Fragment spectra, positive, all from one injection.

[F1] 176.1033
strong (>30%): 70.065 [C4H8N+] 113.071 [C5H9N2O+ (CH5NO2 lost)] 159.076 [C6H11N2O3+ (NH3 lost)]
medium (5-30%): 60.056 114.055 [C5H8NO2+ (CH6N2O lost)] 115.086 [C5H11N2O+ (CH3NO2 lost)] 116.070 [C5H10NO2+ (CH4N2O lost)] 160.080
weak (<5%): 71.069 114.074 130.097 [C5H12N3O+ (CH2O2 lost)] 141.066 [C6H9N2O2+ (H2O + NH3 lost)]
ID: Citrulline, C6H13N3O3, [M+H]+, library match (level 2). SMILES NC(=O)NCCCC(N)C(=O)O A positional isomer or stereoisomer could give the same spectrum. Class: Organic acids and derivatives / Carboxylic acids and derivatives. Observed at 0.3 min.

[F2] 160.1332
strong (>30%): 101.060 [C5H9O2+ (C3H9N lost)] 160.133 [C8H18NO2+ precursor]
medium (5-30%): 55.055 [C4H7+] 60.081 [C3H10N+] 70.065 [C4H8N+ (C4H10O2 lost)] 83.049 [C5H7O+ (C3H11NO lost)] 98.060 [C5H8NO+ (C3H10O lost)] 102.055 [C4H8NO2+ (C4H10 lost)] 113.071 116.071 [C5H10NO2+ (C3H8 lost)] 144.066
weak (<5%): 71.069 84.044 [C4H6NO+ (C4H12O lost)] 102.063 103.039 113.964 114.055 114.091 [C6H12NO+ (C2H6O lost)]
ID: Ion formula C8H18NO2+; adduct and structure open. Confidence 1.00. Observed at 0.3 min.

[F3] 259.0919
strong (>30%): 84.044 [C4H6NO+] 130.050 [C5H8NO3+]
medium (5-30%): 86.096 [C5H12N+] 131.054
weak (<5%): 84.081 [C5H10N+] 85.028 98.984 132.102
ID: Ion formula C10H15N2O6+; adduct and structure open. Class: Carboxylic acids and derivatives. Confidence 1.00. Observed at 0.3 min.

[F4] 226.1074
strong (>30%): 101.060 [C5H9O2+] 108.044 [C6H6NO+] 126.055 [C6H8NO2+] 167.070 [C9H11O3+ (C2H5NO lost)] 177.054 [C10H9O3+ (CH7NO lost)] 184.061 [C8H10NO4+ (C3H6 lost)] 226.107 [C11H16NO4+ precursor]
medium (5-30%): 55.055 [C4H7+] 83.049 [C5H7O+] 84.081 [C5H10N+] 85.028 [C4H5O2+] 87.044 [C4H7O2+] 111.044 [C6H7O2+] 140.034 [C6H6NO3+ (C5H10O lost)] 149.060 [C9H9O2+ (C2H7NO2 lost)] 166.050 [C8H8NO3+ (C3H8O lost)] 195.077 208.096 [C11H14NO3+ (H2O lost)]
ID: Ion formula C11H16NO4+; adduct and structure open. Confidence 0.99. Observed at 0.4 min.

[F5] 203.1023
strong (>30%): 130.050 [C5H8NO3+ (C3H7NO lost)] 158.117
medium (5-30%): 74.060 [C3H8NO+] 84.044 [C4H6NO+] 84.081 [C5H10N+] 85.028 [C4H5O2+] 86.096 [C5H12N+] 112.076 [C6H10NO+ (C2H5NO3 lost)] 115.039 [C5H7O3+ (C3H8N2O lost)] 128.070 [C6H10NO2+ (C2H5NO2 lost)] 129.066 [C5H9N2O2+ (C3H6O2 lost)] 131.053 140.071 [C7H10NO2+ (CH5NO2 lost)] 140.107 143.034 [C6H7O4+ (C2H8N2 lost)] 144.102 [C7H14NO2+ (CHNO2 lost)] 147.076 [C5H11N2O3+ (C3H4O lost)] 186.076 [C8H12NO4+ (NH3 lost)]
ID: C8H15N2O4+; most likely C8H14N2O4 as [M+H]+. No structure assigned. Class: Carboxylic acids and derivatives. Confidence 0.99. Observed at 0.4 min.
Structure candidates for C8H14N2O4 [M+H]+, most likely first: propionylglutamine, CCC(=O)NC(CCC(N)=O)C(=O)O, p=11%; other, p=89%

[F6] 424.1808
strong (>30%): 86.096 132.102 167.070 [C9H11O3+] 177.055 [C10H9O3+] 209.081 [C11H13O4+] 227.091 [C11H15O5+]
medium (5-30%): 70.066 85.028 [C4H5O2+] 97.029 [C5H5O2+] 121.066 127.040 130.051 136.076 149.060 [C9H9O2+] 165.057 168.074 182.084 228.095
ID: Ion formula C17H30NO11+; adduct and structure open. Confidence 1.00. Observed at 0.4 min.

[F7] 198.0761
strong (>30%): 198.076 [C9H12NO4+ precursor]
medium (5-30%): 126.055 [C6H8NO2+ (C3H4O2 lost)]
weak (<5%): 74.097 87.044 [C4H7O2+] 100.076 112.039 [C5H6NO2+ (C4H6O2 lost)] 114.066 121.065 127.059 128.951 137.060 [C8H9O2+ (CH3NO2 lost)] 139.039 [C7H7O3+ (C2H5NO lost)] 146.961 151.039 [C8H7O3+ (CH5NO lost)] 152.071 [C8H10NO2+ (CH2O2 lost)] 153.055 [C8H9O3+ (CH3NO lost)] 181.049 [C9H9O4+ (NH3 lost)] 181.098
ID: Ion formula C9H12NO4+; adduct and structure open. Confidence 1.00. Observed at 0.4 min.

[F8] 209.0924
strong (>30%): 209.092 [C10H13N2O3+ precursor]
medium (5-30%): 71.049 [C4H7O+] 101.060 [C5H9O2+] 110.060 [C6H8NO+ (C4H5NO2 lost)] 129.018 139.050 [C6H7N2O2+ (C4H6O lost)] 147.029 157.013 191.082 [C10H11N2O2+ (H2O lost)]
weak (<5%): 55.055 [C4H7+] 97.065 [C6H9O+] 109.076 [C6H9N2+] 121.040 [C6H5N2O+ (C4H8O2 lost)] 121.065 [C8H9O+ (C2H4N2O2 lost)] 139.003 162.091 167.070 [C9H11O3+ (CH2N2 lost)] 177.054
ID: C10H13N2O3+; most likely C10H12N2O3 as [M+H]+. No structure assigned. Confidence 0.94. Observed at 0.4 min.

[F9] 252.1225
strong (>30%): 87.044 [C4H7O2+] 120.081 [C8H10N+] 139.050 148.076 [C9H10NO+] 152.070 [C8H10NO2+] 166.086 [C9H12NO2+ (C4H6O2 lost)] 168.011 194.081 [C10H12NO3+ (C3H6O lost)] 235.071 252.122 [C13H18NO4+ precursor]
medium (5-30%): 85.028 [C4H5O2+] 97.028 [C5H5O2+] 97.065 [C6H9O+] 101.060 [C5H9O2+] 121.040 156.102 [C8H14NO2+ (C5H4O2 lost)] 202.107 [C9H16NO4+ (C4H2 lost)] 229.931
ID: C13H18NO4+; most likely C13H17NO4 as [M+H]+. No structure assigned. Confidence 0.93. Observed at 0.4 min.

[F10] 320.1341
strong (>30%): 109.028 [C6H5O2+] 141.055 [C7H9O3+]
medium (5-30%): 85.028 [C4H5O2+] 97.028 [C5H5O2+] 125.024 [C6H5O3+] 127.041 142.060 145.049 [C6H9O4+] 157.050 [C7H9O4+]
weak (<5%): 69.034 [C4H5O+] 70.065 81.034 86.097 87.045 99.045 110.033 160.078 303.138
ID: Ion formula C13H22NO8+; adduct and structure open. Class: Organooxygen compounds. Confidence 1.00. Observed at 0.4 min.

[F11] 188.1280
strong (>30%): 86.060 [C4H8NO+] 86.096 [C5H12N+] 95.049 [C6H7O+ (C3H11NO2 lost)] 99.044 [C5H7O2+ (C4H11NO lost)] 130.050 [C5H8NO3+ (C4H10 lost)] 142.123 [C8H16NO+ (CH2O2 lost)]
medium (5-30%): 84.044 [C4H6NO+] 109.065 [C7H9O+ (C2H9NO2 lost)] 121.966 125.060 [C7H9O2+ (C2H9NO lost)] 132.102 [C6H14NO2+ (C3H4O lost)] 142.050 142.086 [C7H12NO2+ (C2H6O lost)] 143.119 144.102 [C7H14NO2+ (C2H4O lost)] 153.091 [C9H13O2+ (H2O + NH3 lost)] 162.055 188.131
ID: C9H18NO3+; most likely C9H17NO3 as [M+H]+. No structure assigned. Class: Carboxylic acids and derivatives. Confidence 0.92. Observed at 0.4 min.

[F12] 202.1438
strong (>30%): 88.039 [C3H6NO2+] 144.102 [C7H14NO2+ (C3H6O lost)] 158.117 [C8H16NO2+ (C2H4O lost)]
medium (5-30%): 70.065 [C4H8N+] 86.060 [C4H8NO+] 86.096 [C5H12N+] 98.096 [C6H12N+] 99.044 [C5H7O2+] 116.107 [C6H14NO+ (C4H6O2 lost)] 125.060 [C7H9O2+ (C3H11NO lost)] 128.951 132.102 [C6H14NO2+ (C4H6O lost)] 139.075 [C8H11O2+ (C2H9NO lost)] 145.106 146.961 156.138 [C9H18NO+ (CH2O2 lost)] 184.099 202.144 [C10H20NO3+ precursor]
ID: C10H20NO3+; most likely C10H19NO3 as [M+H]+. No structure assigned. Class: Carboxylic acids and derivatives. Confidence 0.94. Observed at 0.5 min.
Structure candidates for C10H19NO3 [M+H]+, most likely first: CC(=O)CCNC(CC(C)C)C(=O)O (in silico), p=19%; N-(5-Methyl-3-oxohexyl)alanine, CC(C)CC(=O)CCNC(C)C(=O)O, p=4%; other, p=77%

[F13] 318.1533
strong (>30%): 85.028 [C4H5O2+] 121.065 [C8H9O+] 127.039 [C6H7O3+] 145.049 [C6H9O4+] 157.050 [C7H9O4+]
medium (5-30%): 70.066 86.097 87.045 [C4H7O2+] 97.028 [C5H5O2+] 101.061 [C5H9O2+] 109.029 [C6H5O2+] 116.072 125.025 139.041 141.056 180.086 [C6H14NO5+] 187.078 301.123
ID: Ion formula C14H24NO7+; adduct and structure open. Confidence 1.00. Observed at 0.5 min.

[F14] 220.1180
strong (>30%): 90.055 [C3H8NO2+] 185.081 [C9H13O4+ (H2O + NH3 lost)] 202.108 [C9H16NO4+ (H2O lost)] 220.121
medium (5-30%): 72.045 [C3H6NO+] 85.065 [C5H9O+] 116.034 [C4H6NO3+] 121.065 [C8H9O+ (CH9NO4 lost)] 124.076 [C7H10NO+ (C2H8O4 lost)] 125.060 [C7H9O2+ (C2H9NO3 lost)] 139.075 [C8H11O2+ (CH7NO3 lost)] 143.070 [C7H11O3+ (C2H7NO2 lost)] 149.060 [C9H9O2+ (H9NO3 lost)] 167.070 [C9H11O3+ (2 H2O + NH3 lost)] 175.087 184.097 [C9H14NO3+ (2 H2O lost)] 196.941 203.094
ID: Ion formula C9H18NO5+; adduct and structure open. Confidence 1.00. Observed at 0.5 min.

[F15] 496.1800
strong (>30%): 151.039 [C8H7O3+] 303.085 [C16H15O6+]
medium (5-30%): 123.045 [C7H7O2+] 139.041 167.070 [C9H11O3+] 304.089
weak (<5%): 303.054
ID: Ion formula C23H30NO11+; adduct and structure open. Confidence 0.98. Observed at 0.6 min.

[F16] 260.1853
strong (>30%): 242.175 [C13H24NO3+ (H2O lost)] 260.185 [C13H26NO4+ precursor]
medium (5-30%): 87.044 [C4H7O2+] 95.050 [C6H7O+] 99.045 [C5H7O2+] 112.113 [C7H14N+] 127.077 130.051 172.954 181.086 198.149 [C11H20NO2+ (C2H6O2 lost)] 209.084 219.969 224.164 [C13H22NO2+ (2 H2O lost)] 227.095 243.183
weak (<5%): 86.097 [C5H12N+] 137.061
ID: Best ion formula, uncertain: C13H26NO4+. Confidence 0.86. Observed at 0.7 min.

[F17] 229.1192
strong (>30%): 72.081 [C4H10N+] 84.044 [C4H6NO+] 116.071 [C5H10NO2+] 118.086 [C5H12NO2+] 183.113 [C9H15N2O2+ (CH2O2 lost)]
medium (5-30%): 70.065 [C4H8N+] 86.096 [C5H12N+] 97.065 [C6H9O+] 113.964 131.974 138.091 [C8H12NO+ (C2H5NO3 lost)] 155.118 [C8H15N2O+ (C2H2O3 lost)] 167.070 [C9H11O3+ (CH6N2O lost)] 169.086 [C9H13O3+ (CH4N2O lost)] 184.117 229.118 [C10H17N2O4+ precursor]
weak (<5%): 97.029 [C5H5O2+] 119.090
ID: C10H17N2O4+; most likely C10H16N2O4 as [M+H]+. No structure assigned. Class: Carboxylic acids and derivatives. Confidence 0.94. Observed at 0.8 min.
Structure candidates for C10H16N2O4 [M+H]+, most likely first: Pyroglutamylvaline, CC(C)C(NC(=O)C1CCC(=O)N1)C(=O)O, p=14%; other, p=86%

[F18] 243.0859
strong (>30%): 140.047 155.070 [C8H11O3+ (C3H4O3 lost)] 181.050 [C9H9O4+ (C2H6O2 lost)]
medium (5-30%): 61.029 [C2H5O2+] 102.091 123.044 [C7H7O2+] 137.060 [C8H9O2+] 156.074 165.055 [C9H9O3+ (C2H6O3 lost)] 179.070 [C10H11O3+ (CH2O2 + H2O lost)] 180.042 193.050 [C10H9O4+ (CH6O2 lost)] 195.065 [C10H11O4+ (CH4O2 lost)] 199.064 207.065 [C11H11O4+ (2 H2O lost)] 217.074 225.075 [C11H13O5+ (H2O lost)] 243.086 [C11H15O6+ precursor]
ID: C11H15O6+; most likely C11H14O6 as [M+H]+. No structure assigned. Class: Organooxygen compounds. Confidence 0.96. Observed at 0.9 min.
Structure candidates for C11H14O6 [M+H]+, most likely first: 2,3-dihydroxy-1-(4-hydroxy-3,5-dimethoxyphenyl)propan-1-one, COc1cc(C(=O)C(O)CO)cc(OC)c1O, p=48%; methyl 2-hydroxy-2-(4-hydroxy-3,5-dimethoxyphenyl)acetate, COC(=O)C(O)c1cc(OC)c(O)c(OC)c1, p=4%; other, p=48%

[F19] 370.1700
strong (>30%): 85.028 [C4H5O2+] 103.039 [C4H7O3+] 114.091 127.039 [C6H7O3+] 145.050 [C6H9O4+] 163.060 [C6H11O5+]
medium (5-30%): 91.058 97.028 [C5H5O2+] 99.045 [C5H7O2+] 109.029 [C6H5O2+] 307.106
weak (<5%): 69.034 [C4H5O+] 101.061 116.072 128.043 129.056 [C6H9O3+] 162.900 271.084
ID: Ion formula C14H28NO10+; adduct and structure open. Class: Saccharolipids. Confidence 1.00. Observed at 0.9 min.

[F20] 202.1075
strong (>30%): 125.060 [C7H9O2+ (C2H7NO2 lost)] 149.060 [C9H9O2+ (2 H2O + NH3 lost)] 167.070 [C9H11O3+ (H2O + NH3 lost)] 168.036 185.081 [C9H13O4+ (NH3 lost)]
medium (5-30%): 86.060 97.065 [C6H9O+] 113.060 [C6H9O2+ (C3H7NO2 lost)] 113.964 121.065 [C8H9O+ (CH7NO3 lost)] 123.081 128.951 131.975 132.970 139.984 146.962 159.031 169.086
ID: Ion formula C9H16NO4+; adduct and structure open. Confidence 0.99. Observed at 0.9 min.

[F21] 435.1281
strong (>30%): 123.044 [C7H7O2+] 151.039 [C8H7O3+] 303.085 [C16H15O6+]
medium (5-30%): 139.041 147.046 163.041 165.055 [C9H9O3+] 181.052 285.080 [C9H17O10+] 304.089
weak (<5%): 137.061 [C8H9O2+] 152.044 193.051 303.054
ID: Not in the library, but it fragments like a known compound (OCC1OC(Oc2cc(O)c3c(c2)OC(c2ccc(O)c(O)c2)C(O)C3)C(O)C1O) offset by +12.0000 = +C. Ion C21H23O10+, neutral C21H22O10. The link is tentative. Observed at 1.1 min.

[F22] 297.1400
strong (>30%): 297.141 [C12H22N2NaO5+ precursor]
medium (5-30%): 123.053 [C4H8N2NaO+] 151.048 [C5H8N2NaO2+] 152.032 [C5H7NNaO3+] 169.058 [C5H10N2NaO3+] 279.132 [C12H20N2NaO4+ (H2O lost)] 280.120
weak (<5%): 120.082 [C8H10N+] 121.085 [C5H13O3+] 123.045 [C7H7O2+] 169.085 [C9H13O3+] 194.045 211.072 212.039 251.127 252.123 256.910 262.110
ID: C12H22N2NaO5+; most likely C12H22N2O5 as [M+Na]+. No structure assigned. This ion alone may not settle the call. Confidence 0.79. Observed at 1.2 min.

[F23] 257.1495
strong (>30%): 84.044 [C4H6NO+] 111.080 [C7H11O+] 129.066 [C5H9N2O2+] 130.050 [C5H8NO3+] 147.076 [C5H11N2O3+]
medium (5-30%): 55.055 [C4H7+] 69.034 [C4H5O+] 83.060 [C4H7N2+] 83.086 [C6H11+] 101.071 [C4H9N2O+] 112.084 113.964 128.107 [C7H14NO+] 131.054 212.040 234.951
weak (<5%): 123.044 [C7H7O2+] 217.960
ID: Ion formula C12H21N2O4+; adduct and structure open. Class: Carboxylic acids and derivatives. Confidence 1.00. Observed at 1.3 min.

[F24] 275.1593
strong (>30%): 111.080 [C7H11O+] 129.066 [C5H9N2O2+] 130.050 [C5H8NO3+] 147.076 [C5H11N2O3+]
medium (5-30%): 55.055 [C4H7+] 83.060 [C4H7N2+] 83.085 [C6H11+] 84.044 [C4H6NO+] 101.071 [C4H9N2O+] 112.084 128.107 [C7H14NO+] 239.139 [C12H19N2O3+ (2 H2O lost)] 240.122 [C12H18NO4+ (H2O + NH3 lost)] 257.149 [C12H21N2O4+ (H2O lost)]
weak (<5%): 131.054 258.152
ID: C12H23N2O5+; most likely C12H22N2O5 as [M+H]+. No structure assigned. Class: Carboxylic acids and derivatives. Confidence 0.99. Observed at 1.3 min.
Structure candidates for C12H22N2O5 [M+H]+, most likely first: N(2)-(3-hydroxy-3-methylhexanoyl)-glutamine, CCCC(C)(O)CC(=O)NC(CCC(N)=O)C(=O)O, p=30%; 5-amino-2-(3-hydroxyheptanoylamino)-5-oxopentanoic acid, CCCCC(O)CC(=O)NC(CCC(N)=O)C(=O)O (in silico), p=3%; other, p=67%

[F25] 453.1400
strong (>30%): 123.044 [C7H7O2+] 139.039 [C7H7O3+]
medium (5-30%): 140.044 147.046 155.036 165.055 [C9H9O3+] 273.080 [C8H17O10+] 291.085 [C15H15O6+]
weak (<5%): 85.029
ID: C21H25O11+; most likely C21H24O11 as [M+H]+. No structure assigned. Class: Flavonoids. Confidence 0.99. Observed at 1.3 min.
Structure candidates for C21H24O11 [M+H]+, most likely first: Catechin 7-O-glucopyranoside, OCC1OC(Oc2cc(O)c3c(c2)OC(c2ccc(O)c(O)c2)C(O)C3)C(O)C(O)C1O, p=50%; Catechin-5-O-glucoside, OCC1OC(Oc2cc(O)cc3c2CC(O)C(c2ccc(O)c(O)c2)O3)C(O)C(O)C1O, p=17%; Catechin 4'-O-glucopyranoside, OCC1OC(Oc2ccc(C3Oc4cc(O)cc(O)c4CC3O)cc2O)C(O)C(O)C1O, p=7%; Catechin 3'-glucoside, OCC1OC(Oc2cc(C3Oc4cc(O)cc(O)c4CC3O)ccc2O)C(O)C(O)C1O, p=5%; other, p=21%

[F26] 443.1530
strong (>30%): 443.152 [C18H28NaO11+ precursor]
medium (5-30%): 139.041 173.023 185.045 [C8H9O5+] 206.055 265.147
weak (<5%): 95.011 [C3H4NaO2+] 113.022 123.045 [C7H7O2+] 124.040 161.022 [C9H5O3+] 181.051 [C9H9O4+] 207.063 [C9H12NaO4+] 247.135 259.082 [C11H15O7+] 265.004 268.084 343.036
ID: C18H28NaO11+; most likely C18H28O11 as [M+Na]+. No structure assigned. Confidence 0.94. Observed at 1.4 min.

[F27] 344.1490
strong (>30%): 181.049 [C9H9O4+] 211.075 [C14H11O2+] 344.149 [C19H22NO5+ precursor]
medium (5-30%): 81.033 [C5H5O+] 85.028 [C4H5O2+] 123.044 [C7H7O2+] 140.047 155.071 [C8H11O3+] 165.057 182.053 191.073 193.050 [C10H9O4+] 212.078 263.111 285.111 [C17H17O4+ (C2H5NO lost)] 325.096
weak (<5%): 69.034 [C4H5O+] 225.094
ID: Ion formula C19H22NO5+; adduct and structure open. Confidence 0.91. Observed at 1.4 min.

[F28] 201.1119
strong (>30%): 99.044 [C5H7O2+] 155.107 [C9H15O2+ (CH2O2 lost)] 165.091 [C10H13O2+ (2 H2O lost)] 183.102 [C10H15O3+ (H2O lost)]
medium (5-30%): 71.049 [C4H7O+] 81.070 [C6H9+] 93.070 [C7H9+] 95.085 [C7H11+] 119.086 [C9H11+ (CH6O4 lost)] 123.080 125.060 [C7H9O2+ (C3H8O2 lost)] 127.075 [C7H11O2+ (C3H6O2 lost)] 128.951 131.974 137.096 [C9H13O+ (CH2O2 + H2O lost)] 141.091 [C8H13O2+ (C2H4O2 lost)] 177.956 184.105
ID: Ion formula C10H17O4+; adduct and structure open. Confidence 1.00. Observed at 1.4 min.

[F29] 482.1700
strong (>30%): 106.029 [C6H4NO+] 124.039 [C6H6NO2+] 137.060 [C8H9O2+] 147.044 [C9H7O2+] 179.070 [C10H11O3+] 268.081 [C12H14NO6+] 434.153
medium (5-30%): 109.030 119.049 [C8H7O+] 138.065 167.072 223.097 [C12H15O4+] 250.071 [C12H12NO5+] 269.087 [C9H17O9+] 283.119 [C14H19O6+] 283.155 [C15H23O5+] 321.104 339.112
ID: C22H28NO11+; most likely C22H27NO11 as [M+H]+. No structure assigned. Class: Organooxygen compounds. Confidence 0.95. Observed at 1.4 min.
Structure candidates for C22H27NO11 [M+H]+, most likely first: COc1cc(C(O)C(O)CO)ccc1OC1OC(COC(=O)c2cccnc2)C(O)C(O)C1O (in silico), p=21%; other, p=79%

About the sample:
Species: Homo sapiens
MS platform: Q Exactive
Preparation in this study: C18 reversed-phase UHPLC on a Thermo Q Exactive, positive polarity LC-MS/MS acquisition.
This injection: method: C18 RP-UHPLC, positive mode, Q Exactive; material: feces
Project: ONR HumanStudy
Tags: Sleep
